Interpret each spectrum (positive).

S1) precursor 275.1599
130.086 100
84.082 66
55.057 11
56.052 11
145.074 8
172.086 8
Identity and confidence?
C12H23N2O5+; most likely C12H22N2O5 as [M+H]+. No structure assigned. Likely class: Carboxylic acids and derivatives. Elutes at 2.1 min.
Assigned peaks: 130.086: C6H12NO2+ loss of C6H11NO3 | 84.082: C5H10N+ loss of C7H13NO5

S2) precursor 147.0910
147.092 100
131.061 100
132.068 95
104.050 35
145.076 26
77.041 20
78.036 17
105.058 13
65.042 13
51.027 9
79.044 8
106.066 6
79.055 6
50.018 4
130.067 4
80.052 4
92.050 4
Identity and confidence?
C9H10N2, seen as [M+H]+. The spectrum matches Dimethylbenzimidazole, c12cc(C)c(C)cc1[nH]cn2 (MSI level 2). Class: Organoheterocyclic compounds > Benzimidazoles. Elutes at 2.1 min.
Assigned peaks: 147.092: precursor | 131.061: C8H7N2+ loss of CH4 | 106.066: C7H8N+ loss of C2H3N | 104.050: C7H6N+ loss of C2H5N | 92.050: C6H6N+ loss of C3H5N | 79.055: C6H7+ loss of C3H4N2

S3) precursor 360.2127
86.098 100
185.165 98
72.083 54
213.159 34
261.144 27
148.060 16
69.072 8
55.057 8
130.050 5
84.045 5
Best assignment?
C16H30N3O6+; most likely C16H29N3O6 as [M+H]+. No structure assigned. Likely class: Polypeptides. Elutes at 2.1 min.
Possible structures for C16H29N3O6 [M+H]+ (probability): Ile-Val-Glu, CCC(C)C(N)C(=O)NC(C(=O)NC(CCC(=O)O)C(=O)O)C(C)C, p=0.48 | Leu-Val-Glu, CC(C)CC(N)C(=O)NC(C(=O)NC(CCC(=O)O)C(=O)O)C(C)C, p=0.06 | Val-Ile-Glu, CCC(C)C(NC(=O)C(N)C(C)C)C(=O)NC(CCC(=O)O)C(=O)O, p=0.04 | not listed, p=0.42
Assigned peaks: 261.144: C11H21N2O5+ loss of C5H9NO | 213.159: C11H21N2O2+ loss of C5H9NO4 | 185.165: C10H21N2O+ loss of C6H9NO5 | 148.060: C5H10NO4+ | 130.050: C5H8NO3+ | 86.098: C5H12N+ | 84.045: C4H6NO+

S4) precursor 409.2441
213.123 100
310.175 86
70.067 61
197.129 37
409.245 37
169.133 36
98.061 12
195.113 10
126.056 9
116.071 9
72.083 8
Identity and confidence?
C20H33N4O5+; most likely C20H32N4O5 as [M+H]+. No structure assigned. Likely class: Polypeptides. Elutes at 2.1 min.
Possible structures for C20H32N4O5 [M+H]+ (probability): CC(C)C(N)C(=O)N1CCCC1C(=O)N1CCCC1C(=O)N1CCCC1C(=O)O (in silico), p=0.22 | not listed, p=0.78
Assigned peaks: 409.245: precursor | 310.175: C15H24N3O4+ loss of C5H9NO | 213.123: C10H17N2O3+ loss of C10H16N2O2 | 197.129: C10H17N2O2+ | 195.113: C10H15N2O2+ | 169.133: C9H17N2O+ | 126.056: C6H8NO2+ | 116.071: C5H10NO2+ | 98.061: C5H8NO+

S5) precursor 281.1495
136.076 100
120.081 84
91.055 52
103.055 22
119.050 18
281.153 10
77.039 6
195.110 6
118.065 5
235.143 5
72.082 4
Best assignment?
C14H21N2O4+; most likely C14H20N2O4 as [M+H]+. No structure assigned. Likely class: Carboxylic acids and derivatives. Elutes at 2.1 min.
Possible structures for C14H20N2O4 [M+H]+ (probability): Val-Tyr, CC(C)C(N)C(=O)NC(Cc1ccc(O)cc1)C(=O)O, p=0.08 | 2-(5-aminopentanoylamino)-3-(4-hydroxyphenyl)propanoic acid, NCCCCC(=O)NC(Cc1ccc(O)cc1)C(=O)O, p=0.03 | not listed, p=0.89
Assigned peaks: 281.153: precursor | 235.143: C13H19N2O2+ loss of CH2O2 | 136.076: C8H10NO+ loss of C6H11NO3 | 120.081: C8H10N+ loss of C6H11NO4 | 119.050: C8H7O+ loss of C6H14N2O3 | 118.065: C8H8N+ loss of C6H13NO4 | 103.055: C8H7+ loss of C6H14N2O4 | 91.055: C7H7+ loss of C7H14N2O4 | 77.039: C6H5+

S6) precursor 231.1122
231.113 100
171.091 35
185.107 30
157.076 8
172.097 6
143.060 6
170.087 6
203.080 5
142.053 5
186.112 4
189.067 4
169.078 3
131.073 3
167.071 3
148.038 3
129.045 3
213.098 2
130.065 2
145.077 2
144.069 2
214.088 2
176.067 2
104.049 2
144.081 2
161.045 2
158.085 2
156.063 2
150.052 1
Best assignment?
C13H15N2O2+; most likely C13H14N2O2 as [M+H]+. No structure assigned. Elutes at 2.1 min.
Assigned peaks: 214.088: C13H12NO2+ loss of NH3 | 203.080: C11H11N2O2+ loss of C2H4 | 189.067: C10H9N2O2+ loss of C3H6 | 185.107: C12H13N2+ loss of CH2O2 | 171.091: C11H11N2+ loss of C2H4O2 | 157.076: C10H9N2+ loss of C3H6O2 | 145.077: C9H9N2+ loss of C4H6O2 | 144.081: C10H10N+ loss of C3H5NO2 | 143.060: C9H7N2+ loss of C4H8O2 | 130.065: C9H8N+ loss of C4H7NO2 | 129.045: C8H5N2+ loss of C5H10O2 | 104.049: C7H6N+ loss of C6H9NO2

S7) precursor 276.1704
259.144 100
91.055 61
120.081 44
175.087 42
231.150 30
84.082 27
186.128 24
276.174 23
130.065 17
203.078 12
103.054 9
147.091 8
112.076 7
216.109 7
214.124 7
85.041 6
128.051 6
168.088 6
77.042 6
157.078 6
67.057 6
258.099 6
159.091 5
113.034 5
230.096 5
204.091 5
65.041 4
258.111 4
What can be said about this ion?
C15H22N3O2+; most likely C15H21N3O2 as [M+H]+. No structure assigned. Likely class: Carboxylic acids and derivatives. Elutes at 2.1 min.
Possible structures for C15H21N3O2 [M+H]+ (probability): 3-(4-aminobutyl)-6-benzylpiperazine-2,5-dione, NCCCCC1NC(=O)C(Cc2ccccc2)NC1=O, p=0.17 | CC(C)(N)CC1NC(=O)C(Cc2ccccc2)NC1=O (in silico), p=0.05 | not listed, p=0.78
Assigned peaks: 276.174: precursor | 259.144: C15H19N2O2+ loss of NH3 | 231.150: C14H19N2O+ loss of CH3NO | 214.124: C14H16NO+ loss of CH6N2O | 186.128: C13H16N+ loss of C2H6N2O2 | 175.087: C10H11N2O+ loss of C5H11NO | 159.091: C10H11N2+ loss of C5H11NO2 | 147.091: C9H11N2+ loss of C6H11NO2 | 130.065: C9H8N+ loss of C6H14N2O2 | 120.081: C8H10N+ loss of C7H12N2O2 | 113.034: C4H5N2O2+ loss of C11H17N | 112.076: C6H10NO+ loss of C9H12N2O | 103.054: C8H7+ loss of C7H15N3O2 | 91.055: C7H7+ loss of C8H15N3O2

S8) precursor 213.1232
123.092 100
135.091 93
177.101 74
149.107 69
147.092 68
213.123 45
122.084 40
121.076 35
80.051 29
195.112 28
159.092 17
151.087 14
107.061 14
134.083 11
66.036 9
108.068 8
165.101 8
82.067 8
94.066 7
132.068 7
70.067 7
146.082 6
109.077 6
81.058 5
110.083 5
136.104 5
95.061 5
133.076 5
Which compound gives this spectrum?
C10H17N2O3+; most likely C10H16N2O3 as [M+H]+. No structure assigned. Likely class: Diazines. Elutes at 2.2 min.
Possible structures for C10H16N2O3 [M+H]+ (probability): 4-(5,6-dimethylpyrazin-2-yl)butane-1,2,3-triol, Cc1ncc(CC(O)C(O)CO)nc1C, p=0.13 | Cc1cnc(C)c(CC(O)C(O)CO)n1 (in silico), p=0.06 | Cc1cnc(CC(O)C(O)CO)c(C)n1 (in silico), p=0.03 | not listed, p=0.78
Assigned peaks: 213.123: precursor | 195.112: C10H15N2O2+ loss of H2O | 177.101: C10H13N2O+ loss of 2 H2O | 159.092: C10H11N2+ loss of 3 H2O | 151.087: C8H11N2O+ loss of C2H6O2 | 149.107: C9H13N2+ loss of CH2O2 + H2O | 147.092: C9H11N2+ loss of CH6O3 | 146.082: C6H12NO3+ loss of C4H5N | 135.091: C8H11N2+ loss of C2H6O3 | 133.076: C8H9N2+ loss of C2H8O3 | 123.092: C7H11N2+ loss of C3H6O3 | 121.076: C7H9N2+ loss of C3H8O3 | 109.077: C6H9N2+ loss of C4H8O3 | 107.061: C6H7N2+ loss of C4H10O3 | 95.061: C5H7N2+ loss of C5H10O3 | 94.066: C6H8N+ loss of C4H9NO3 | 80.051: C5H6N+ loss of C5H11NO3

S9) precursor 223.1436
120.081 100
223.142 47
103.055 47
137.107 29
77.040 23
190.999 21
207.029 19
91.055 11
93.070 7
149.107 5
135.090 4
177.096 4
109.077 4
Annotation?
Composition C12H19N2O2+; not identified further. Elutes at 2.2 min.
Assigned peaks: 223.142: precursor | 149.107: C9H13N2+ loss of C3H6O2 | 137.107: C8H13N2+ loss of C4H6O2 | 120.081: C8H10N+ loss of C4H9NO2 | 109.077: C6H9N2+ loss of C6H10O2 | 103.055: C8H7+ loss of C4H12N2O2 | 93.070: C7H9+ loss of C5H10N2O2 | 91.055: C7H7+ loss of C5H12N2O2 | 77.040: C6H5+ loss of C6H14N2O2

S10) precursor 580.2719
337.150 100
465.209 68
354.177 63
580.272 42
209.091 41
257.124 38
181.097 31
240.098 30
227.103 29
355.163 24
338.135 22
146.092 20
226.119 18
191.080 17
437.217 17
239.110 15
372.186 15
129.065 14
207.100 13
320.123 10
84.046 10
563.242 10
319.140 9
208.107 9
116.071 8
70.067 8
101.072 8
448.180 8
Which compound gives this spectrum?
C25H38N7O9+; most likely C25H37N7O9 as [M+H]+. No structure assigned. Elutes at 2.2 min.
Possible structures for C25H37N7O9 [M+H]+ (probability): NC(=O)CCC(NC(=O)C1CCCN1C(=O)C1CCC(=O)N1)C(=O)NC(CCC(N)=O)C(=O)N1CCCC1C(=O)O (in silico), p=0.17 | not listed, p=0.83
Assigned peaks: 580.272: precursor | 563.242: C25H35N6O9+ loss of NH3 | 338.135: C15H20N3O6+ | 226.119: C10H16N3O3+ | 209.091: C10H13N2O3+ | 208.107: C10H14N3O2+ | 207.100: C8H11N6O+ | 181.097: C9H13N2O2+ | 146.092: C5H12N3O2+ | 129.065: C5H9N2O2+ | 116.071: C5H10NO2+ | 101.072: C4H9N2O+

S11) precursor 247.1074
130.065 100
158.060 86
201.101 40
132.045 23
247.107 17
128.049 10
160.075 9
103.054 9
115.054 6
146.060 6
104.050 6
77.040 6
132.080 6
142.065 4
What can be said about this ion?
C13H15N2O3+; most likely C13H14N2O3 as [M+H]+. No structure assigned. Likely class: Carboxylic acids and derivatives. Elutes at 2.2 min.
Possible structures for C13H14N2O3 [M+H]+ (probability): CC1NC(C(=O)O)CC12C(=O)Nc1ccccc12 (in silico), p=0.10 | CC1NC(C)C2(OC1=O)C(=O)Nc1ccccc12 (in silico), p=0.03 | not listed, p=0.87
Assigned peaks: 247.107: precursor | 201.101: C12H13N2O+ loss of CH2O2 | 160.075: C10H10NO+ loss of C3H5NO2 | 158.060: C10H8NO+ loss of C3H7NO2 | 146.060: C9H8NO+ loss of C4H7NO2 | 142.065: C10H8N+ loss of C3H7NO3 | 132.080: C9H10N+ loss of C4H5NO3 | 132.045: C8H6NO+ loss of C5H9NO2 | 130.065: C9H8N+ loss of C4H7NO3 | 128.049: C9H6N+ loss of C4H9NO3 | 115.054: C9H7+ loss of C4H8N2O3 | 104.050: C7H6N+ loss of C6H9NO3 | 103.054: C8H7+ loss of C5H8N2O3 | 77.040: C6H5+ loss of C7H10N2O3

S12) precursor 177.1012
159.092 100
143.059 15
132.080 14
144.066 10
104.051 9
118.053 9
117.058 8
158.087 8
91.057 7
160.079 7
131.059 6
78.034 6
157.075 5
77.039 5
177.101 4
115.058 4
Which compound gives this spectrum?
Composition C10H13N2O+; not identified further. May be an in-source fragment. Elutes at 2.2 min.
Assigned peaks: 177.101: precursor | 159.092: C10H11N2+ loss of H2O | 132.080: C9H10N+ loss of CH3NO | 104.051: C7H6N+ loss of C3H7NO | 78.034: C5H4N+ loss of C5H9NO | 77.039: C6H5+ loss of C4H8N2O

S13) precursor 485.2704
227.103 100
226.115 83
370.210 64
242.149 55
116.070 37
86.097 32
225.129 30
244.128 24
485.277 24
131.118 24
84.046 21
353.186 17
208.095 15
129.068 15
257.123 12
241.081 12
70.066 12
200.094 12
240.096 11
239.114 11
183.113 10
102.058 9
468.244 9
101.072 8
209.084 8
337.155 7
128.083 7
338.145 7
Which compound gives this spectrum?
C21H37N6O7+; most likely C21H36N6O7 as [M+H]+. No structure assigned. Likely class: Polypeptides. Elutes at 2.2 min.
Assigned peaks: 485.277: precursor | 468.244: C21H34N5O7+ loss of NH3 | 370.210: C16H28N5O5+ loss of C5H9NO2 | 338.145: C14H20N5O5+ loss of C7H17NO2 | 257.123: C10H17N4O4+ | 244.128: C10H18N3O4+ | 242.149: C11H20N3O3+ | 241.081: C10H13N2O5+ | 226.115: C5H16N5O5+ | 225.129: C16H17O+ | 200.094: C10H10N5+ | 183.113: C9H15N2O2+ | 131.118: C6H15N2O+ | 128.083: C5H10N3O+ | 116.070: C5H10NO2+ | 101.072: C4H9N2O+ | 86.097: C5H12N+ | 70.066: C4H8N+

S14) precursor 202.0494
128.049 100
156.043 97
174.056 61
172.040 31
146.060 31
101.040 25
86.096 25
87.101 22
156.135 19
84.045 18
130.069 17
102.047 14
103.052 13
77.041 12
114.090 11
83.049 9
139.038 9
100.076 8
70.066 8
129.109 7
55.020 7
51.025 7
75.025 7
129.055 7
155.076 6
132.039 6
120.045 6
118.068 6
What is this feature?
Composition C11H8NO3+; not identified further. Elutes at 2.3 min.
Assigned peaks: 174.056: C10H8NO2+ loss of CO | 172.040: C10H6NO2+ loss of CH2O | 156.043: C10H6NO+ loss of CH2O2 | 146.060: C9H8NO+ loss of C2O2 | 128.049: C9H6N+ loss of C2H2O3 | 120.045: C7H6NO+ loss of C4H2O2

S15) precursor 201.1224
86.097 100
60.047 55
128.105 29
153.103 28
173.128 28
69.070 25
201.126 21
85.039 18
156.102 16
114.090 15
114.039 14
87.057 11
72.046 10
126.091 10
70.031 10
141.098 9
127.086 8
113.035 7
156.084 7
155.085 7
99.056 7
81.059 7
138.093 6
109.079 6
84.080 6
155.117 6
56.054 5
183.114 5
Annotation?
Composition C9H17N2O3+; not identified further. Likely class: Carboxylic acids and derivatives. Elutes at 2.3 min.
Assigned peaks: 183.114: C9H15N2O2+ loss of H2O | 173.128: C8H17N2O2+ loss of CO | 156.102: C8H14NO2+ loss of CH3NO | 153.103: C8H13N2O+ loss of CH4O2 | 127.086: C6H11N2O+ loss of C3H6O2 | 126.091: C7H12NO+ loss of C2H5NO2 | 113.035: C4H5N2O2+ loss of C5H12O | 99.056: C4H7N2O+ loss of C5H10O2 | 87.057: C3H7N2O+ loss of C6H10O2 | 86.097: C5H12N+ loss of C4H5NO3 | 85.039: C3H5N2O+ loss of C6H12O2 | 84.080: C5H10N+ loss of C4H7NO3 | 72.046: C3H6NO+ loss of C6H11NO2 | 69.070: C5H9+ loss of C4H8N2O3

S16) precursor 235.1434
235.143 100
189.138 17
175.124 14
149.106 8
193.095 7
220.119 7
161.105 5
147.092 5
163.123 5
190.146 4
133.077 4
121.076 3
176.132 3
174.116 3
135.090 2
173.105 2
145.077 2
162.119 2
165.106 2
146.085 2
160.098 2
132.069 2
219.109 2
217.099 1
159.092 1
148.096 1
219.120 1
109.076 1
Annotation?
C13H19N2O2+; most likely C13H18N2O2 as [M+H]+. No structure assigned. Elutes at 2.3 min.
Assigned peaks: 235.143: precursor | 189.138: C12H17N2+ loss of CH2O2 | 175.124: C11H15N2+ loss of C2H4O2 | 163.123: C10H15N2+ loss of C3H4O2 | 159.092: C10H11N2+ loss of C3H8O2 | 147.092: C9H11N2+ loss of C4H8O2 | 145.077: C9H9N2+ loss of C4H10O2 | 133.077: C8H9N2+ loss of C5H10O2 | 121.076: C7H9N2+ loss of C6H10O2 | 109.076: C6H9N2+ loss of C7H10O2

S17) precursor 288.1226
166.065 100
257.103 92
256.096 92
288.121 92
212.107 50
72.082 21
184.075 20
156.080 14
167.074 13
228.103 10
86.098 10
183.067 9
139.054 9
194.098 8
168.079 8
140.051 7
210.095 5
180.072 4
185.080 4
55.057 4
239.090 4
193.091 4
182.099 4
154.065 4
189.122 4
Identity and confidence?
C16H18NO4+; most likely C16H17NO4 as [M+H]+. No structure assigned. Elutes at 2.3 min.
Assigned peaks: 288.121: precursor | 256.096: C15H14NO3+ loss of CH4O | 228.103: C14H14NO2+ loss of C2H4O2 | 212.107: C14H14NO+ loss of C2H4O3 | 194.098: C14H12N+ loss of C2H6O4 | 184.075: C12H10NO+ loss of C4H8O3 | 166.065: C12H8N+ loss of C4H10O4 | 156.080: C11H10N+ loss of C5H8O4 | 154.065: C11H8N+ loss of C5H10O4 | 139.054: C11H7+ loss of C5H11NO4

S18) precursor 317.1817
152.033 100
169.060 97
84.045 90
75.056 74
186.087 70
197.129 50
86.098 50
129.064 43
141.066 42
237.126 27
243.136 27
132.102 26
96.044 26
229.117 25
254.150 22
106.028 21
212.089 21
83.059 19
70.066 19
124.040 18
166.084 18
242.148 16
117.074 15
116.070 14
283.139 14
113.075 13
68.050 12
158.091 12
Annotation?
C13H25N4O5+; most likely C13H24N4O5 as [M+H]+. No structure assigned. Likely class: Carboxylic acids and derivatives. Elutes at 2.3 min.
Assigned peaks: 283.139: C12H19N4O4+ loss of CH6O | 254.150: C12H20N3O3+ loss of CH5NO2 | 243.136: C11H19N2O4+ loss of C2H6N2O | 229.117: C10H17N2O4+ loss of C3H8N2O | 197.129: C10H17N2O2+ loss of C3H8N2O3 | 186.087: C7H12N3O3+ loss of C6H13NO2 | 169.060: C7H9N2O3+ loss of C6H16N2O2 | 141.066: C6H9N2O2+ loss of C7H16N2O3 | 132.102: C6H14NO2+ loss of C7H11N3O3 | 124.040: C6H6NO2+ loss of C7H19N3O3 | 116.070: C5H10NO2+ | 106.028: C6H4NO+ | 96.044: C5H6NO+ | 86.098: C5H12N+ | 84.045: C4H6NO+ | 83.059: C4H7N2+ | 75.056: C2H7N2O+ | 70.066: C4H8N+ | 68.050: C4H6N+

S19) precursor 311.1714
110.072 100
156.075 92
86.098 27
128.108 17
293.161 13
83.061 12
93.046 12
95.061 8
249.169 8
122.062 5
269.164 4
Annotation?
C14H23N4O4+; most likely C14H22N4O4 as [M+H]+. No structure assigned. Likely class: Carboxylic acids and derivatives. Elutes at 2.4 min.
Assigned peaks: 293.161: C14H21N4O3+ loss of H2O | 128.108: C7H14NO+ loss of C7H9N3O3 | 110.072: C5H8N3+ | 95.061: C5H7N2+ | 83.061: C4H7N2+

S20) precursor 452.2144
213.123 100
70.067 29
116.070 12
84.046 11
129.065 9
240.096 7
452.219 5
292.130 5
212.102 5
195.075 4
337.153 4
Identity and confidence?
C20H30N5O7+; most likely C20H29N5O7 as [M+H]+. No structure assigned. Likely class: Polypeptides. Elutes at 2.4 min.
Possible structures for C20H29N5O7 [M+H]+ (probability): NC(=O)CCC(NC(=O)C1CCC(=O)N1)C(=O)N1CCCC1C(=O)N1CCCC1C(=O)O (in silico), p=0.21 | not listed, p=0.79
Assigned peaks: 452.219: precursor | 292.130: C14H18N3O4+ loss of C6H12N2O3 | 213.123: C10H17N2O3+ | 212.102: C9H14N3O3+ | 116.070: C5H10NO2+ | 84.046: C4H6NO+

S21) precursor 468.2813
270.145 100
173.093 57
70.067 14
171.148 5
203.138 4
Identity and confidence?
C22H38N5O6+; most likely C22H37N5O6 as [M+H]+. No structure assigned. Likely class: Polypeptides. Elutes at 2.4 min.
Possible structures for C22H37N5O6 [M+H]+ (probability): CC(C)C(N)C(=O)NC(C(=O)N1CCCC1C(=O)N1CCCC1C(=O)NCC(=O)O)C(C)C (in silico), p=0.20 | not listed, p=0.80
Assigned peaks: 270.145: C12H20N3O4+ loss of C10H18N2O2 | 173.093: C7H13N2O3+

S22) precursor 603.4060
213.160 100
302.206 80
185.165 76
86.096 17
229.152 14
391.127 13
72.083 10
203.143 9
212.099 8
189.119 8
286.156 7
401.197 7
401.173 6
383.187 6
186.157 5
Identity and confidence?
Composition C28H55N6O8+; not identified further. Elutes at 2.4 min.
Assigned peaks: 383.187: C12H27N6O8+ | 286.156: C16H20N3O2+ | 213.160: C11H21N2O2+ | 203.143: C14H19O+ | 185.165: C10H21N2O+ | 86.096: C5H12N+

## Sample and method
Source given for the study: vinegar
Instrument: Agilent 5977B,  TripleTOF5600
Run details: material: commercial vinegar
Study: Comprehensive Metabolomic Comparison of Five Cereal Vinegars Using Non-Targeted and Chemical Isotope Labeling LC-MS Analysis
